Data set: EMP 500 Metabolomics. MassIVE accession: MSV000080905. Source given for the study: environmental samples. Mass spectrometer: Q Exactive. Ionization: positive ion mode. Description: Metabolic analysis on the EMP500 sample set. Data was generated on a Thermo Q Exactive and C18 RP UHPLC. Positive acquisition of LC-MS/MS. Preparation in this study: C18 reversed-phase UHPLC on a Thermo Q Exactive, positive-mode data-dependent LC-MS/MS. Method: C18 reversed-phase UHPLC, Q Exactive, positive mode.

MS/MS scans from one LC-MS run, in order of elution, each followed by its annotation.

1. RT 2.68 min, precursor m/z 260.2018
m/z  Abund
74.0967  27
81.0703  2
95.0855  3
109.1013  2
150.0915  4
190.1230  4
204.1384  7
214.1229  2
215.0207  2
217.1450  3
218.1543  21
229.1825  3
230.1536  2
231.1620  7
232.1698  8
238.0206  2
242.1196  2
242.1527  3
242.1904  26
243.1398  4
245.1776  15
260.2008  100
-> Ion formula C17H26NO+; adduct and structure open. Confidence 1.00.
Fragment ions: 74.0967 C4H12N+ (loss of C13H14O); 81.0703 C6H9+ (loss of C11H17NO); 95.0855 C7H11+ (loss of C10H15NO); 109.1013 C8H13+ (loss of C9H13NO); 150.0915 C9H12NO+ (loss of C8H14); 190.1230 C12H16NO+ (loss of C5H10); 204.1384 C13H18NO+ (loss of C4H8); 218.1543 C14H20NO+ (loss of C3H6); 229.1825 C16H23N+•; 230.1536 C15H20NO+ (loss of C2H6); 231.1620 C15H21NO+•; 232.1698 C15H22NO+ (loss of C2H4); 242.1904 C17H24N+ (loss of H2O); 245.1776 C16H23NO+•; 260.2008 precursor

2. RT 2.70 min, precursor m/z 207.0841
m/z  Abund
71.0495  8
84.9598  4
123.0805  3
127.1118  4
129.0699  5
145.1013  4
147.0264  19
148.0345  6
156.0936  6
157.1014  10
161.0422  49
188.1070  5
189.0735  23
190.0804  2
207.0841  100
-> Ion formula C12H15OS+; adduct and structure open. Confidence 0.98.
Fragment ions: 71.0495 C4H7O+ (loss of C8H8S); 123.0805 C8H11O+ (loss of C4H4S); 129.0699 C10H9+ (loss of C2H6OS); 145.1013 C11H13+ (loss of CH2OS); 147.0264 C9H7S+ (loss of C3H8O); 148.0345 C9H8S+•; 156.0936 C12H12+•; 157.1014 C12H13+ (loss of H2OS); 161.0422 C10H9S+ (loss of C2H6O); 189.0735 C12H13S+ (loss of H2O); 207.0841 precursor

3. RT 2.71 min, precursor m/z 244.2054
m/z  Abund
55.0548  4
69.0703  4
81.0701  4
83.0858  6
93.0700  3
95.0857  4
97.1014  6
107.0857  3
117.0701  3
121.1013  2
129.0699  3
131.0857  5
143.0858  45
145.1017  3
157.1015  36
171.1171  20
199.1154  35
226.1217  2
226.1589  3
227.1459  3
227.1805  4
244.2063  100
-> Ion formula C17H26N+; adduct and structure open. Confidence 0.99.
Fragment ions: 55.0548 C4H7+ (loss of C13H19N); 69.0703 C5H9+ (loss of C12H17N); 81.0701 C6H9+ (loss of C11H17N); 83.0858 C6H11+ (loss of C11H15N); 93.0700 C7H9+ (loss of C10H17N); 95.0857 C7H11+ (loss of C10H15N); 97.1014 C7H13+ (loss of C10H13N); 107.0857 C8H11+ (loss of C9H15N); 117.0701 C9H9+ (loss of C8H17N); 121.1013 C9H13+ (loss of C8H13N); 129.0699 C10H9+ (loss of C7H17N); 131.0857 C10H11+ (loss of C7H15N); 143.0858 C11H11+ (loss of C6H15N); 145.1017 C11H13+ (loss of C6H13N); 157.1015 C12H13+ (loss of C5H13N); 171.1171 C13H15+ (loss of C4H11N); 227.1805 C17H23+ (loss of NH3); 244.2063 precursor

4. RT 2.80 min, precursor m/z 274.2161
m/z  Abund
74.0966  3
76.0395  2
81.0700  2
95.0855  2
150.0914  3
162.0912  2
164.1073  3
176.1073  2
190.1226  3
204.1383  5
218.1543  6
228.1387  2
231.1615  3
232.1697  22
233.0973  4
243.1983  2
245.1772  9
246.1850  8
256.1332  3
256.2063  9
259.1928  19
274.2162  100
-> Likely formula C18H27NO ([M+H]+, ion C18H28NO+). Confidence 0.89.
Fragment ions: 74.0966 C4H12N+; 81.0700 C6H9+ (loss of C12H19NO); 95.0855 C7H11+ (loss of C11H17NO); 150.0914 C9H12NO+ (loss of C9H16); 162.0912 C10H12NO+ (loss of C8H16); 164.1073 C10H14NO+ (loss of C8H14); 176.1073 C11H14NO+ (loss of C7H14); 190.1226 C12H16NO+ (loss of C6H12); 204.1383 C13H18NO+ (loss of C5H10); 218.1543 C14H20NO+ (loss of C4H8); 231.1615 C15H21NO+•; 232.1697 C15H22NO+ (loss of C3H6); 245.1772 C16H23NO+•; 246.1850 C16H24NO+ (loss of C2H4); 256.2063 C18H26N+ (loss of H2O); 259.1928 C17H25NO+•; 274.2162 precursor

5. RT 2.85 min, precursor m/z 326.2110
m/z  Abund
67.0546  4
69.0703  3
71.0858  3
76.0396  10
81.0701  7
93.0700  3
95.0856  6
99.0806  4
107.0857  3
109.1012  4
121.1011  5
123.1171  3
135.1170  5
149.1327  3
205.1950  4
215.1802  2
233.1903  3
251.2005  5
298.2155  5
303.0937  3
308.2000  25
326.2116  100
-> Likely formula C21H27NO2 ([M+H]+, ion C21H28NO2+). Confidence 0.83.
Fragment ions: 67.0546 C5H7+; 69.0703 C5H9+; 71.0858 C5H11+; 76.0396 C2H6NO2+; 81.0701 C6H9+; 93.0700 C7H9+; 95.0856 C7H11+; 99.0806 C6H11O+; 107.0857 C8H11+; 109.1012 C8H13+; 121.1011 C9H13+; 123.1171 C9H15+; 135.1170 C10H15+ (loss of C11H13NO2); 149.1327 C11H17+ (loss of C10H11NO2); 205.1950 C15H25+ (loss of C6H3NO2); 215.1802 C16H23+ (loss of C5H5NO2); 233.1903 C16H25O+ (loss of C5H3NO); 298.2155 C20H28NO+ (loss of CO); 308.2000 C21H26NO+ (loss of H2O); 326.2116 precursor

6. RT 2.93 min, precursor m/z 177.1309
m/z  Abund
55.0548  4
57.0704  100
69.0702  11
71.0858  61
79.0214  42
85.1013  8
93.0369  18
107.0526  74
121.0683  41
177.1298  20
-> Likely formula C9H20OS ([M+H]+, ion C9H21OS+). Confidence 0.98.
Possible structures for C9H20OS [M+H]+ (probability): 1-hydroxysulfanylnonane, CCCCCCCCCSO (23%); other (77%)
Fragment ions: 55.0548 C4H7+ (loss of C5H14OS); 57.0704 C4H9+ (loss of C5H12OS); 69.0702 C5H9+ (loss of C4H12OS); 71.0858 C5H11+ (loss of C4H10OS); 79.0214 C2H7OS+ (loss of C7H14); 85.1013 C6H13+ (loss of C3H8OS); 93.0369 C3H9OS+ (loss of C6H12); 107.0526 C4H11OS+ (loss of C5H10); 121.0683 C5H13OS+ (loss of C4H8); 177.1298 precursor

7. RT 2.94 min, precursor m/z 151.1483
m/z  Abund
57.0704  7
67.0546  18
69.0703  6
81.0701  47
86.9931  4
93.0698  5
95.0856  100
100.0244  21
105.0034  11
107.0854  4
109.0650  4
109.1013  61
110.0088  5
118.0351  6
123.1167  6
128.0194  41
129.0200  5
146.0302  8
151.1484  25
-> Ion formula C11H19+; adduct and structure open. Confidence 1.00.
Fragment ions: 57.0704 C4H9+ (loss of C7H10); 67.0546 C5H7+ (loss of C6H12); 69.0703 C5H9+ (loss of C6H10); 81.0701 C6H9+ (loss of C5H10); 93.0698 C7H9+ (loss of C4H10); 95.0856 C7H11+ (loss of C4H8); 107.0854 C8H11+ (loss of C3H8); 109.1013 C8H13+ (loss of C3H6); 123.1167 C9H15+ (loss of C2H4); 151.1484 precursor

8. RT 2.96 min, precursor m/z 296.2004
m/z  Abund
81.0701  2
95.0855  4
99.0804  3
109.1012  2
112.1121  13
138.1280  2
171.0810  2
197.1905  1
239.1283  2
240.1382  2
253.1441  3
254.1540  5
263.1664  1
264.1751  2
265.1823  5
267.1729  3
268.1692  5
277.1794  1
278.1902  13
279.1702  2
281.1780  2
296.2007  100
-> Best ion formula, uncertain: C20H26NO+. Confidence 0.81.
Fragment ions: 81.0701 C6H9+; 95.0855 C7H11+; 99.0804 C6H11O+ (loss of C14H15N); 109.1012 C8H13+ (loss of C12H13NO); 112.1121 C7H14N+ (loss of C13H12O); 138.1280 C9H16N+ (loss of C11H10O); 171.0810 C12H11O+ (loss of C8H15N); 240.1382 C16H18NO+ (loss of C4H8); 254.1540 C17H20NO+ (loss of C3H6); 263.1664 C19H21N+•; 264.1751 C19H22N+ (loss of CH4O); 265.1823 C19H23N+•; 267.1729 C19H23O+ (loss of CH3N); 268.1692 C18H22NO+ (loss of C2H4); 278.1902 C20H24N+ (loss of H2O); 281.1780 C19H23NO+•; 296.2007 precursor

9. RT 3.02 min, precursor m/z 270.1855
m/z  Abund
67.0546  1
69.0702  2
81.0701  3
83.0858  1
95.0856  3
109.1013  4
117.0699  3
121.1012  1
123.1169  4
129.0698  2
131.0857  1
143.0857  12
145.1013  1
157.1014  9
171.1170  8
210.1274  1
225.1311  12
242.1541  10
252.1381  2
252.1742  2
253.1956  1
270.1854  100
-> Ion formula C18H24NO+; adduct and structure open. Confidence 0.97.
Fragment ions: 67.0546 C5H7+; 69.0702 C5H9+; 81.0701 C6H9+ (loss of C12H15NO); 83.0858 C6H11+ (loss of C12H13NO); 95.0856 C7H11+ (loss of C11H13NO); 109.1013 C8H13+ (loss of C10H11NO); 117.0699 C9H9+ (loss of C9H15NO); 121.1012 C9H13+ (loss of C9H11NO); 123.1169 C9H15+ (loss of C9H9NO); 129.0698 C10H9+ (loss of C8H15NO); 131.0857 C10H11+ (loss of C8H13NO); 143.0857 C11H11+ (loss of C7H13NO); 145.1013 C11H13+ (loss of C7H11NO); 157.1014 C12H13+ (loss of C6H11NO); 171.1170 C13H15+ (loss of C5H9NO); 210.1274 C15H16N+ (loss of C3H8O); 242.1541 C16H20NO+ (loss of C2H4); 252.1742 C18H22N+ (loss of H2O); 270.1854 precursor

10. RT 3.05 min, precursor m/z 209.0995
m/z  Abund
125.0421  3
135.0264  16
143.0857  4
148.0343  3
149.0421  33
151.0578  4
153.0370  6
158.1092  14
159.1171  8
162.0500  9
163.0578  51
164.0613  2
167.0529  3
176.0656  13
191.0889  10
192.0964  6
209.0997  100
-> Ion formula C12H17OS+; adduct and structure open. Confidence 0.99.
Fragment ions: 125.0421 C7H9S+ (loss of C5H8O); 135.0264 C8H7S+ (loss of C4H10O); 143.0857 C11H11+ (loss of CH6OS); 149.0421 C9H9S+ (loss of C3H8O); 151.0578 C9H11S+ (loss of C3H6O); 153.0370 C8H9OS+ (loss of C4H8); 158.1092 C12H14+•; 159.1171 C12H15+ (loss of H2OS); 162.0500 C10H10S+•; 163.0578 C10H11S+ (loss of C2H6O); 167.0529 C9H11OS+ (loss of C3H6); 176.0656 C11H12S+•; 191.0889 C12H15S+ (loss of H2O); 192.0964 C12H16S+•; 209.0997 precursor

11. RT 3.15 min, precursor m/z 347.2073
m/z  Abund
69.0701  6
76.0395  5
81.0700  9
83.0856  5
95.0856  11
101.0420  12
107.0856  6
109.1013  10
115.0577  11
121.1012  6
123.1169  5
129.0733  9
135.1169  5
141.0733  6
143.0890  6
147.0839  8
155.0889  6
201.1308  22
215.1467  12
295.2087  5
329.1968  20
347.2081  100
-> Formula only (level 4): ion C18H35O2S2+; adduct uncertain.
Fragment ions: 69.0701 C5H9+; 81.0700 C6H9+; 83.0856 C6H11+; 95.0856 C7H11+; 101.0420 C5H9S+; 107.0856 C8H11+; 109.1013 C8H13+; 115.0577 C6H11S+; 121.1012 C9H13+; 123.1169 C9H15+; 129.0733 C7H13S+; 135.1169 C10H15+; 141.0733 C8H13S+; 143.0890 C8H15S+; 147.0839 C7H15OS+; 155.0889 C9H15S+ (loss of C9H20O2S); 201.1308 C11H21OS+ (loss of C7H14OS); 215.1467 C12H23OS+ (loss of C6H12OS); 295.2087 C18H31OS+ (loss of H4OS); 329.1968 C18H33OS2+ (loss of H2O); 347.2081 precursor

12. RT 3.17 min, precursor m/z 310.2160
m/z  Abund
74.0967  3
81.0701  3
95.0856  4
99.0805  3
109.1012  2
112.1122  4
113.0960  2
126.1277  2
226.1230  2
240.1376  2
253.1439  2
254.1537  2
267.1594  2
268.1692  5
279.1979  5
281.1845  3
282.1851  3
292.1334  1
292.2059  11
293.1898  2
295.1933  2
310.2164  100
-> Ion formula C21H28NO+; adduct and structure open. Confidence 0.98.
Fragment ions: 74.0967 C4H12N+; 81.0701 C6H9+; 95.0856 C7H11+; 99.0805 C6H11O+; 109.1012 C8H13+; 112.1122 C7H14N+ (loss of C14H14O); 113.0960 C7H13O+ (loss of C14H15N); 126.1277 C8H16N+ (loss of C13H12O); 226.1230 C15H16NO+ (loss of C6H12); 240.1376 C16H18NO+ (loss of C5H10); 254.1537 C17H20NO+ (loss of C4H8); 268.1692 C18H22NO+ (loss of C3H6); 279.1979 C20H25N+•; 282.1851 C19H24NO+ (loss of C2H4); 292.2059 C21H26N+ (loss of H2O); 293.1898 C21H25O+ (loss of NH3); 295.1933 C20H25NO+•; 310.2164 precursor
